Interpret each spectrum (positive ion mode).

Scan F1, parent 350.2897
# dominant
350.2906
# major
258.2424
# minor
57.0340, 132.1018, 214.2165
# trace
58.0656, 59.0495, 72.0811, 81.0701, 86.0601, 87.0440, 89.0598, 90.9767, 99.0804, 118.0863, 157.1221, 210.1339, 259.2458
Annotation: Best ion formula, uncertain: C18H40NO5+. Estimated probability 0.88. Eluted at 284 s.
Peaks: m/z 57.0340 C3H5O+; m/z 58.0656 C3H8N+; m/z 59.0495 C3H7O+; m/z 72.0811 C4H10N+; m/z 81.0701 C6H9+; m/z 86.0601 C4H8NO+; m/z 87.0440 C4H7O2+; m/z 99.0804 C6H11O+; m/z 118.0863 C5H12NO2+; m/z 132.1018 C6H14NO2+; m/z 157.1221 C9H17O2+; m/z 210.1339 C8H20NO5+; m/z 214.2165 C13H28NO+; m/z 258.2424 C15H32NO2+; m/z 350.2906 C18H40NO5+ (precursor)

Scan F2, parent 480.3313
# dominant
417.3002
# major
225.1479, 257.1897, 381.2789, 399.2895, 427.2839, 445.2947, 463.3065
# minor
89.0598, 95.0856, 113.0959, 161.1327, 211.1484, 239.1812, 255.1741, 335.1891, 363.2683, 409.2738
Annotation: Ion formula C27H46NO6+; adduct and structure open. Likely class: Steroids and steroid derivatives. Estimated probability 1.00. Eluted at 277 s.
Peaks: m/z 95.0856 C7H11+; m/z 113.0959 C7H13O+; m/z 161.1327 C12H17+; m/z 211.1484 C16H19+; m/z 225.1479 C13H21O3+; m/z 255.1741 C18H23O+; m/z 257.1897 C18H25O+; m/z 363.2683 C26H35O+; m/z 381.2789 C26H37O2+; m/z 399.2895 C26H39O3+; m/z 409.2738 C27H37O3+; m/z 417.3002 C26H41O4+; m/z 427.2839 C27H39O4+; m/z 445.2947 C27H41O5+; m/z 463.3065 C27H43O6+

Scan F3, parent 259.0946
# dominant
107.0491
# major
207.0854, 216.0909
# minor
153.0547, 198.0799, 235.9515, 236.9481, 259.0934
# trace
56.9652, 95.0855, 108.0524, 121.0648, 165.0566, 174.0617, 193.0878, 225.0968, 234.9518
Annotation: Unassigned. Eluted at 261 s.

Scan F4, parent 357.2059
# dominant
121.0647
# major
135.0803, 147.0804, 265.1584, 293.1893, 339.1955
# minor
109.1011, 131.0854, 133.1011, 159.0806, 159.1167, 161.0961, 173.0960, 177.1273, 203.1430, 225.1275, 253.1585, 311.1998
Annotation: Ion formula C22H29O4+; adduct and structure open. Likely class: Steroids and steroid derivatives. Estimated probability 1.00. Eluted at 264 s.
Peaks: m/z 109.1011 C8H13+; m/z 121.0647 C8H9O+; m/z 131.0854 C10H11+; m/z 135.0803 C9H11O+; m/z 147.0804 C10H11O+; m/z 159.0806 C11H11O+; m/z 159.1167 C12H15+; m/z 161.0961 C11H13O+; m/z 173.0960 C12H13O+; m/z 177.1273 C12H17O+; m/z 203.1430 C14H19O+; m/z 225.1275 C16H17O+; m/z 253.1585 C18H21O+; m/z 265.1584 C19H21O+; m/z 293.1893 C21H25O+; m/z 311.1998 C21H27O2+; m/z 339.1955 C22H27O3+

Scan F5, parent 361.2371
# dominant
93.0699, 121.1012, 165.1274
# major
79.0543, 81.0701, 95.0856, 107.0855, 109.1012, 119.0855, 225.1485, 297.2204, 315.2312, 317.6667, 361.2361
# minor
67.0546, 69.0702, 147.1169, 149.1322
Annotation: Ion formula C22H33O4+; adduct and structure open. Estimated probability 0.99. Eluted at 292 s.
Peaks: m/z 67.0546 C5H7+; m/z 69.0702 C5H9+; m/z 79.0543 C6H7+; m/z 81.0701 C6H9+; m/z 93.0699 C7H9+; m/z 95.0856 C7H11+; m/z 107.0855 C8H11+; m/z 109.1012 C8H13+; m/z 119.0855 C9H11+; m/z 121.1012 C9H13+; m/z 147.1169 C11H15+; m/z 149.1322 C11H17+; m/z 165.1274 C11H17O+; m/z 225.1485 C13H21O3+; m/z 297.2204 C21H29O+; m/z 315.2312 C21H31O2+; m/z 361.2361 C22H33O4+ (precursor)

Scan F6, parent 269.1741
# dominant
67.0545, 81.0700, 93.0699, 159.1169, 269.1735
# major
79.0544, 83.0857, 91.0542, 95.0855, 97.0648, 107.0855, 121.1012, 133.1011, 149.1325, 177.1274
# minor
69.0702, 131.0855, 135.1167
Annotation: Ion formula C15H25O4+; adduct and structure open. Estimated probability 1.00. Eluted at 260 s.
Peaks: m/z 67.0545 C5H7+; m/z 69.0702 C5H9+; m/z 79.0544 C6H7+; m/z 81.0700 C6H9+; m/z 83.0857 C6H11+; m/z 91.0542 C7H7+; m/z 93.0699 C7H9+; m/z 95.0855 C7H11+; m/z 97.0648 C6H9O+; m/z 107.0855 C8H11+; m/z 121.1012 C9H13+; m/z 131.0855 C10H11+; m/z 135.1167 C10H15+; m/z 149.1325 C11H17+; m/z 159.1169 C12H15+; m/z 177.1274 C12H17O+; m/z 269.1735 C15H25O4+ (precursor)

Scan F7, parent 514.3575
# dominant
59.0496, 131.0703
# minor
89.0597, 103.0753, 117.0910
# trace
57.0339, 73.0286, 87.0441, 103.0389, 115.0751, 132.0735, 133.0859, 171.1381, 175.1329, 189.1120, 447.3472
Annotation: Ion C24H52NO10+, likely [M+NH4]+ of C24H48O10; structure open. Estimated probability 0.97. Eluted at 274 s.
Ranked candidates for C24H48O10 [M+NH4]+: CC(O)COC(C)COC(C)COC(C)COC(C)COC(C)COC(C)COC(C)C(=O)O (in silico): 0.16; CC(O)COC(C)COC(C)COC(C)C(=O)OC(C)COC(C)COC(C)COC(C)CO: 0.08; CC(O)COC(C)COC(C)COC(C)COC(C)COC(C)COC(C)COCCC(=O)O: 0.04; none of these: 0.72
Peaks: m/z 59.0496 C3H7O+; m/z 89.0597 C4H9O2+; m/z 103.0753 C5H11O2+; m/z 117.0910 C6H13O2+; m/z 131.0703 C6H11O3+

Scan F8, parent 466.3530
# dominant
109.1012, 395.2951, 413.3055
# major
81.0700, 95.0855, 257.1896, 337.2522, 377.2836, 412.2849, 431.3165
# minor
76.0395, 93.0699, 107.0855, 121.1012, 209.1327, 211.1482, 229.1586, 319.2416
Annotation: Ion formula C27H48NO5+; adduct and structure open. Estimated probability 1.00. Eluted at 270 s.
Peaks: m/z 81.0700 C6H9+; m/z 93.0699 C7H9+; m/z 95.0855 C7H11+; m/z 107.0855 C8H11+; m/z 109.1012 C8H13+; m/z 121.1012 C9H13+; m/z 209.1327 C16H17+; m/z 211.1482 C16H19+; m/z 229.1586 C16H21O+; m/z 319.2416 C24H31+; m/z 337.2522 C24H33O+; m/z 377.2836 C27H37O+; m/z 395.2951 C27H39O2+; m/z 413.3055 C27H41O3+; m/z 431.3165 C27H43O4+

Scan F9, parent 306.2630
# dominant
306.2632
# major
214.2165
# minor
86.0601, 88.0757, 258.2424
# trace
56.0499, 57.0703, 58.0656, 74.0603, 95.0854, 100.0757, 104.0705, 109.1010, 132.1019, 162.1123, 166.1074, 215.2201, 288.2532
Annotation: Best ion formula, uncertain: C16H36NO4+. Estimated probability 0.89. Eluted at 283 s.
Peaks: m/z 56.0499 C3H6N+; m/z 57.0703 C4H9+; m/z 58.0656 C3H8N+; m/z 74.0603 C3H8NO+; m/z 86.0601 C4H8NO+; m/z 88.0757 C4H10NO+; m/z 104.0705 C4H10NO2+; m/z 132.1019 C6H14NO2+; m/z 162.1123 C7H16NO3+; m/z 166.1074 C6H16NO4+; m/z 214.2165 C13H28NO+; m/z 258.2424 C15H32NO2+; m/z 288.2532 C16H34NO3+; m/z 306.2632 C16H36NO4+ (precursor)

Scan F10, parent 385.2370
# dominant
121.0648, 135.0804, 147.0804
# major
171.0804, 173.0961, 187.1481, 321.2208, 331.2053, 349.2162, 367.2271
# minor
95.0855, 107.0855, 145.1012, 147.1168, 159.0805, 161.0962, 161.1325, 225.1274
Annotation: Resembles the [M+H-H2O]+ spectrum of prednisolone (CC12C=CC(=O)C=C1CCC1C2C(O)CC2(C)C1CCC2(O)C(=O)CO, m/z 343.1904); the precursor differs by +C3H6. Ion formula C24H33O4+. The link is tentative. Eluted at 295 s.
Peaks: m/z 95.0855 C7H11+; m/z 107.0855 C8H11+; m/z 121.0648 C8H9O+; m/z 135.0804 C9H11O+; m/z 145.1012 C11H13+; m/z 147.0804 C10H11O+; m/z 147.1168 C11H15+; m/z 159.0805 C11H11O+; m/z 161.0962 C11H13O+; m/z 161.1325 C12H17+; m/z 171.0804 C12H11O+; m/z 173.0961 C12H13O+; m/z 187.1481 C14H19+; m/z 225.1274 C16H17O+; m/z 321.2208 C23H29O+; m/z 331.2053 C24H27O+; m/z 349.2162 C24H29O2+; m/z 367.2271 C24H31O3+

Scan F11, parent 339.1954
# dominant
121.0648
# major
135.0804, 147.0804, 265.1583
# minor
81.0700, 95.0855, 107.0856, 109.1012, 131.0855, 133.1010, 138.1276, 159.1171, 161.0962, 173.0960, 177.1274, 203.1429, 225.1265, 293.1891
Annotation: Ion formula C22H27O3+; adduct and structure open. Likely class: Steroids and steroid derivatives. Estimated probability 1.00. Eluted at 264 s.
Peaks: m/z 81.0700 C6H9+; m/z 95.0855 C7H11+; m/z 107.0856 C8H11+; m/z 109.1012 C8H13+; m/z 121.0648 C8H9O+; m/z 131.0855 C10H11+; m/z 135.0804 C9H11O+; m/z 147.0804 C10H11O+; m/z 159.1171 C12H15+; m/z 161.0962 C11H13O+; m/z 173.0960 C12H13O+; m/z 177.1274 C12H17O+; m/z 203.1429 C14H19O+; m/z 225.1265 C16H17O+; m/z 265.1583 C19H21O+; m/z 293.1891 C21H25O+

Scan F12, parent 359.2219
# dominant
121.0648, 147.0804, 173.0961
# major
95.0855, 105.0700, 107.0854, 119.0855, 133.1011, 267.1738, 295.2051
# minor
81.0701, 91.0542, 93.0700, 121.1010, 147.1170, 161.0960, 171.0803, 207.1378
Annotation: The ion is best explained as C22H31O4+. Eluted at 270 s.
Peaks: m/z 81.0701 C6H9+; m/z 91.0542 C7H7+; m/z 93.0700 C7H9+; m/z 95.0855 C7H11+; m/z 105.0700 C8H9+; m/z 107.0854 C8H11+; m/z 119.0855 C9H11+; m/z 121.0648 C8H9O+; m/z 121.1010 C9H13+; m/z 147.0804 C10H11O+; m/z 147.1170 C11H15+; m/z 161.0960 C11H13O+; m/z 171.0803 C12H11O+; m/z 173.0961 C12H13O+; m/z 207.1378 C13H19O2+; m/z 267.1738 C19H23O+; m/z 295.2051 C21H27O+

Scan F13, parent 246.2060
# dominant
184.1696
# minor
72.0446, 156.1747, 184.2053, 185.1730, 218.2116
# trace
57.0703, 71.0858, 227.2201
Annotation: Ion formula C13H28NO3+; adduct and structure open. Estimated probability 0.99. Eluted at 281 s.
Peaks: m/z 57.0703 C4H9+; m/z 72.0446 C3H6NO+; m/z 156.1747 C10H22N+; m/z 184.1696 C11H22NO+; m/z 184.2053 C12H26N+; m/z 218.2116 C12H28NO2+

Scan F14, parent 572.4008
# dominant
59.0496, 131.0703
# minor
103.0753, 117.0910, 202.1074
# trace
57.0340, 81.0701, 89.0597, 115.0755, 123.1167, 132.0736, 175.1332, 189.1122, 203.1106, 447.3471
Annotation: Ion C27H58NO11+, likely [M+NH4]+ of C27H54O11; structure open. Estimated probability 0.97. Eluted at 294 s.
Ranked candidates for C27H54O11 [M+NH4]+: CC(O)COC(C)COC(C)COC(C)COC(C)COC(C)COC(C)COC(C)COC(C)C(=O)O (in silico): 0.10; CC(O)COC(C)COC(C)COC(C)C(=O)OC(C)COC(C)COC(C)COC(C)COC(C)CO: 0.08; CC(O)COC(C)COC(C)COC(C)COC(C)COC(C)COC(C)COC(C)COCCC(=O)O: 0.07; none of these: 0.75
Peaks: m/z 59.0496 C3H7O+; m/z 103.0753 C5H11O2+; m/z 117.0910 C6H13O2+; m/z 131.0703 C6H11O3+; m/z 202.1074 C9H16NO4+

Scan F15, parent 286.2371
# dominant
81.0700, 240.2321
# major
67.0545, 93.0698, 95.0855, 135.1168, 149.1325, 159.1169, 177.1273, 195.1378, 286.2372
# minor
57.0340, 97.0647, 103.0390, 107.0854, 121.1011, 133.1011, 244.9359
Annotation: Best ion formula, uncertain: C16H32NO3+. Estimated probability 0.88. Eluted at 260 s.
Peaks: m/z 57.0340 C3H5O+; m/z 67.0545 C5H7+; m/z 81.0700 C6H9+; m/z 93.0698 C7H9+; m/z 95.0855 C7H11+; m/z 97.0647 C6H9O+; m/z 103.0390 C4H7O3+; m/z 107.0854 C8H11+; m/z 121.1011 C9H13+; m/z 135.1168 C10H15+; m/z 149.1325 C11H17+; m/z 240.2321 C15H30NO+; m/z 286.2372 C16H32NO3+ (precursor)

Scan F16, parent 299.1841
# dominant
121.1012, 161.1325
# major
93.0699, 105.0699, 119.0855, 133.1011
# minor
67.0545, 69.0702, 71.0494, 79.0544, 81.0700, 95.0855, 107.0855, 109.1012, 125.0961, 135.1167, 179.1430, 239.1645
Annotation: Ion C16H27O5+, likely [M+H]+ of C16H26O5; structure open. Estimated probability 0.75. Eluted at 294 s.
Peaks: m/z 67.0545 C5H7+; m/z 69.0702 C5H9+; m/z 71.0494 C4H7O+; m/z 79.0544 C6H7+; m/z 81.0700 C6H9+; m/z 93.0699 C7H9+; m/z 95.0855 C7H11+; m/z 105.0699 C8H9+; m/z 107.0855 C8H11+; m/z 109.1012 C8H13+; m/z 119.0855 C9H11+; m/z 121.1012 C9H13+; m/z 125.0961 C8H13O+; m/z 135.1167 C10H15+; m/z 161.1325 C12H17+; m/z 179.1430 C12H19O+; m/z 239.1645 C14H23O3+

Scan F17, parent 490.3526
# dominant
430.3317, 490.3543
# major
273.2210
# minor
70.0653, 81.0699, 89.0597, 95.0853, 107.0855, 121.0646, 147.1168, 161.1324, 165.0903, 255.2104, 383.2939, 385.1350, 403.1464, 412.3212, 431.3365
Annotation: Ion formula C29H48NO5+; adduct and structure open. Likely class: Steroids and steroid derivatives. Estimated probability 1.00. Eluted at 287 s.
Peaks: m/z 70.0653 C4H8N+; m/z 81.0699 C6H9+; m/z 95.0853 C7H11+; m/z 107.0855 C8H11+; m/z 121.0646 C8H9O+; m/z 147.1168 C11H15+; m/z 161.1324 C12H17+; m/z 165.0903 C10H13O2+; m/z 255.2104 C19H27+; m/z 273.2210 C19H29O+; m/z 383.2939 C26H39O2+; m/z 412.3212 C27H42NO2+; m/z 430.3317 C27H44NO3+; m/z 490.3543 C29H48NO5+ (precursor)

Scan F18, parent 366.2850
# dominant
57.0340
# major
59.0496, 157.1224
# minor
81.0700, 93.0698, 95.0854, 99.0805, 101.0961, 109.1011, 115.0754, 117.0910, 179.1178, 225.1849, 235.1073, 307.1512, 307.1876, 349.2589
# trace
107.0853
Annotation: Ion C18H40NO6+, likely [M+NH4]+ of C18H36O6; structure open. Estimated probability 0.90. Eluted at 285 s.
Ranked candidates for C18H36O6 [M+NH4]+: 1,5,9,13,17,21-hexaoxacyclotetracosane, C1COCCCOCCCOCCCOCCCOCCCOC1: 0.08; CC1COC(C)COC(C)COC(C)COC(C)COC(C)CO1: 0.06; C=CCOCC(C)OCC(C)OCC(C)OCC(C)OCC(C)O: 0.04; none of these: 0.82
Peaks: m/z 57.0340 C3H5O+; m/z 59.0496 C3H7O+; m/z 81.0700 C6H9+; m/z 93.0698 C7H9+; m/z 95.0854 C7H11+; m/z 99.0805 C6H11O+; m/z 101.0961 C6H13O+; m/z 107.0853 C8H11+; m/z 109.1011 C8H13+; m/z 115.0754 C6H11O2+; m/z 117.0910 C6H13O2+; m/z 157.1224 C9H17O2+; m/z 349.2589 C18H37O6+

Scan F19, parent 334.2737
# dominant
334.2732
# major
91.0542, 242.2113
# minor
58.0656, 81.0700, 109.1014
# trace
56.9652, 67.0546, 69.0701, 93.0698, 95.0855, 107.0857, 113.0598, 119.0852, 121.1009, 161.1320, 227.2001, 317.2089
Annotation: Ion C21H36NO2+, likely [M]+ of C21H36NO2; structure open. Estimated probability 0.90. Eluted at 286 s.
Ranked candidates for C21H36NO2 [M]+: C[N+](C)(CCCCCCCCCCCC(=O)O)Cc1ccccc1 (in silico): 0.22; none of these: 0.78
Peaks: m/z 58.0656 C3H8N+; m/z 67.0546 C5H7+; m/z 69.0701 C5H9+; m/z 81.0700 C6H9+; m/z 91.0542 C7H7+; m/z 93.0698 C7H9+; m/z 95.0855 C7H11+; m/z 107.0857 C8H11+; m/z 109.1014 C8H13+; m/z 113.0598 C6H9O2+; m/z 119.0852 C9H11+; m/z 121.1009 C9H13+; m/z 161.1320 C12H17+; m/z 227.2001 C14H27O2+; m/z 242.2113 C14H28NO2+; m/z 334.2732 C21H36NO2+ (precursor)

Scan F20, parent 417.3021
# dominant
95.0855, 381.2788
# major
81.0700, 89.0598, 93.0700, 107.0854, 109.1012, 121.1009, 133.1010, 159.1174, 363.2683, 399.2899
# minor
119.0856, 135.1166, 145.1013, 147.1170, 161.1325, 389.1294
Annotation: Ion formula C26H41O4+; adduct and structure open. Estimated probability 1.00. Eluted at 291 s.
Peaks: m/z 81.0700 C6H9+; m/z 93.0700 C7H9+; m/z 95.0855 C7H11+; m/z 107.0854 C8H11+; m/z 109.1012 C8H13+; m/z 119.0856 C9H11+; m/z 121.1009 C9H13+; m/z 135.1166 C10H15+; m/z 145.1013 C11H13+; m/z 147.1170 C11H15+; m/z 159.1174 C12H15+; m/z 161.1325 C12H17+; m/z 363.2683 C26H35O+; m/z 381.2788 C26H37O2+; m/z 399.2899 C26H39O3+

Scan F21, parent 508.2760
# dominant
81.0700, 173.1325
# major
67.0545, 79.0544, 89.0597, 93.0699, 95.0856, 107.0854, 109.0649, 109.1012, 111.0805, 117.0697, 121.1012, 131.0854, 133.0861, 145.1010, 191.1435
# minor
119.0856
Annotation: Ion C23H42NO11+, likely [M+NH4]+ of C23H38O11; structure open. Likely class: Carboxylic acids and derivatives. Estimated probability 0.95. Eluted at 292 s.
Peaks: m/z 67.0545 C5H7+; m/z 79.0544 C6H7+; m/z 81.0700 C6H9+; m/z 89.0597 C4H9O2+; m/z 93.0699 C7H9+; m/z 95.0856 C7H11+; m/z 107.0854 C8H11+; m/z 109.0649 C7H9O+; m/z 109.1012 C8H13+; m/z 111.0805 C7H11O+; m/z 117.0697 C9H9+; m/z 119.0856 C9H11+; m/z 121.1012 C9H13+; m/z 131.0854 C10H11+; m/z 145.1010 C11H13+; m/z 173.1325 C13H17+; m/z 191.1435 C13H19O+

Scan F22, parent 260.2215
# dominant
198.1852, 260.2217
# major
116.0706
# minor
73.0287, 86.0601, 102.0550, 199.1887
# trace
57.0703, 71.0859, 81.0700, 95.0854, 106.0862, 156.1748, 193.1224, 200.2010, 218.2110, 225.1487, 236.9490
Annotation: Ion formula C14H30NO3+; adduct and structure open. Estimated probability 0.96. Eluted at 289 s.
Peaks: m/z 57.0703 C4H9+; m/z 73.0287 C3H5O2+; m/z 86.0601 C4H8NO+; m/z 102.0550 C4H8NO2+; m/z 116.0706 C5H10NO2+; m/z 198.1852 C12H24NO+; m/z 260.2217 C14H30NO3+ (precursor)

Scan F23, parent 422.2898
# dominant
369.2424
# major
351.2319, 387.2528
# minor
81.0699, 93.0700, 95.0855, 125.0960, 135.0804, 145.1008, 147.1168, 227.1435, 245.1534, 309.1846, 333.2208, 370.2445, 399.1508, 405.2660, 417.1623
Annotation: Ion C24H40NO5+, likely [M+NH4]+ of C24H36O5; structure open. Likely class: Steroids and steroid derivatives. Estimated probability 0.97. Eluted at 286 s.
Peaks: m/z 81.0699 C6H9+; m/z 93.0700 C7H9+; m/z 95.0855 C7H11+; m/z 125.0960 C8H13O+; m/z 135.0804 C9H11O+; m/z 145.1008 C11H13+; m/z 147.1168 C11H15+; m/z 227.1435 C16H19O+; m/z 245.1534 C16H21O2+; m/z 309.1846 C21H25O2+; m/z 333.2208 C24H29O+; m/z 351.2319 C24H31O2+; m/z 369.2424 C24H33O3+; m/z 387.2528 C24H35O4+

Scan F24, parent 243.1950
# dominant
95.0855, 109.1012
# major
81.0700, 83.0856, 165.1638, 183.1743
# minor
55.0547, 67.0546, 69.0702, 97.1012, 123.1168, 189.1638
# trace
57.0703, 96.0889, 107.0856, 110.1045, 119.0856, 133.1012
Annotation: Ion formula C14H27O3+; adduct and structure open. Estimated probability 1.00. Eluted at 294 s.
Ranked candidates for C14H26O3 [M+H]+: [(Z)-12-hydroxydodec-9-enyl] acetate, CC(=O)OCCCCCCCCC=CCCO: 0.15; none of these: 0.85
Peaks: m/z 55.0547 C4H7+; m/z 57.0703 C4H9+; m/z 67.0546 C5H7+; m/z 69.0702 C5H9+; m/z 81.0700 C6H9+; m/z 83.0856 C6H11+; m/z 95.0855 C7H11+; m/z 97.1012 C7H13+; m/z 109.1012 C8H13+; m/z 123.1168 C9H15+; m/z 165.1638 C12H21+; m/z 183.1743 C12H23O+; m/z 189.1638 C14H21+

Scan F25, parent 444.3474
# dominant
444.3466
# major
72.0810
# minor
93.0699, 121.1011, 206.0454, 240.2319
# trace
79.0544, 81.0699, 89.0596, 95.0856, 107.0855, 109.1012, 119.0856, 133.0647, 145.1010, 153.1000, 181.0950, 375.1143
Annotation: Ion formula C28H46NO3+; adduct and structure open. Estimated probability 0.97. Eluted at 291 s.
Peaks: m/z 72.0810 C4H10N+; m/z 79.0544 C6H7+; m/z 81.0699 C6H9+; m/z 93.0699 C7H9+; m/z 95.0856 C7H11+; m/z 107.0855 C8H11+; m/z 109.1012 C8H13+; m/z 119.0856 C9H11+; m/z 121.1011 C9H13+; m/z 133.0647 C9H9O+; m/z 145.1010 C11H13+; m/z 240.2319 C15H30NO+; m/z 444.3466 C28H46NO3+ (precursor)

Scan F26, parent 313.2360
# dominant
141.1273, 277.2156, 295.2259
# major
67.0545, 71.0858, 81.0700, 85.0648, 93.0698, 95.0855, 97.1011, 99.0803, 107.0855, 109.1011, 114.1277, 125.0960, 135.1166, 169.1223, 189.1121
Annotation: Ion formula C18H33O4+; adduct and structure open. Estimated probability 1.00. Eluted at 285 s.
Peaks: m/z 67.0545 C5H7+; m/z 71.0858 C5H11+; m/z 81.0700 C6H9+; m/z 85.0648 C5H9O+; m/z 93.0698 C7H9+; m/z 95.0855 C7H11+; m/z 97.1011 C7H13+; m/z 99.0803 C6H11O+; m/z 107.0855 C8H11+; m/z 109.1011 C8H13+; m/z 125.0960 C8H13O+; m/z 135.1166 C10H15+; m/z 141.1273 C9H17O+; m/z 169.1223 C10H17O2+; m/z 189.1121 C9H17O4+; m/z 277.2156 C18H29O2+; m/z 295.2259 C18H31O3+

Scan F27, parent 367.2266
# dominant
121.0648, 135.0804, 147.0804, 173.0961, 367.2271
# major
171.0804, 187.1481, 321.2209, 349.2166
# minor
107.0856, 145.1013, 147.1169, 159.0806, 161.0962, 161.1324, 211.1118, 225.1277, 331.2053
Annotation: Ion formula C24H31O3+; adduct and structure open. Likely class: Steroids and steroid derivatives. Estimated probability 1.00. Eluted at 295 s.
Peaks: m/z 107.0856 C8H11+; m/z 121.0648 C8H9O+; m/z 135.0804 C9H11O+; m/z 145.1013 C11H13+; m/z 147.0804 C10H11O+; m/z 147.1169 C11H15+; m/z 159.0806 C11H11O+; m/z 161.0962 C11H13O+; m/z 161.1324 C12H17+; m/z 171.0804 C12H11O+; m/z 173.0961 C12H13O+; m/z 187.1481 C14H19+; m/z 211.1118 C15H15O+; m/z 225.1277 C16H17O+; m/z 321.2209 C23H29O+; m/z 331.2053 C24H27O+; m/z 349.2166 C24H29O2+; m/z 367.2271 C24H31O3+ (precursor)

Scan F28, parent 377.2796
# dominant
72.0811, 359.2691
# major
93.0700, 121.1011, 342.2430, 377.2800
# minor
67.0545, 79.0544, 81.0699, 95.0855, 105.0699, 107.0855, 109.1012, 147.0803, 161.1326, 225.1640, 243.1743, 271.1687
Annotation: Ion C22H37N2O3+, likely [M+H]+ of C22H36N2O3; structure open. Estimated probability 0.93. Eluted at 276 s.
Peaks: m/z 67.0545 C5H7+; m/z 72.0811 C4H10N+; m/z 79.0544 C6H7+; m/z 81.0699 C6H9+; m/z 93.0700 C7H9+; m/z 95.0855 C7H11+; m/z 105.0699 C8H9+; m/z 107.0855 C8H11+; m/z 109.1012 C8H13+; m/z 121.1011 C9H13+; m/z 147.0803 C10H11O+; m/z 161.1326 C12H17+; m/z 243.1743 C17H23O+; m/z 342.2430 C22H32NO2+; m/z 359.2691 C22H35N2O2+; m/z 377.2800 C22H37N2O3+ (precursor)

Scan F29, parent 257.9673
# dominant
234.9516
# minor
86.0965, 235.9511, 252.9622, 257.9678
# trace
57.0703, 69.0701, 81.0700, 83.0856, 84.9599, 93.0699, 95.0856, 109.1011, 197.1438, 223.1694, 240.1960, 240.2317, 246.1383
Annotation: No confident match or formula. Eluted at 280 s.

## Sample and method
Sample origin: Homo sapiens
Mass spectrometer: Q Exactive
Study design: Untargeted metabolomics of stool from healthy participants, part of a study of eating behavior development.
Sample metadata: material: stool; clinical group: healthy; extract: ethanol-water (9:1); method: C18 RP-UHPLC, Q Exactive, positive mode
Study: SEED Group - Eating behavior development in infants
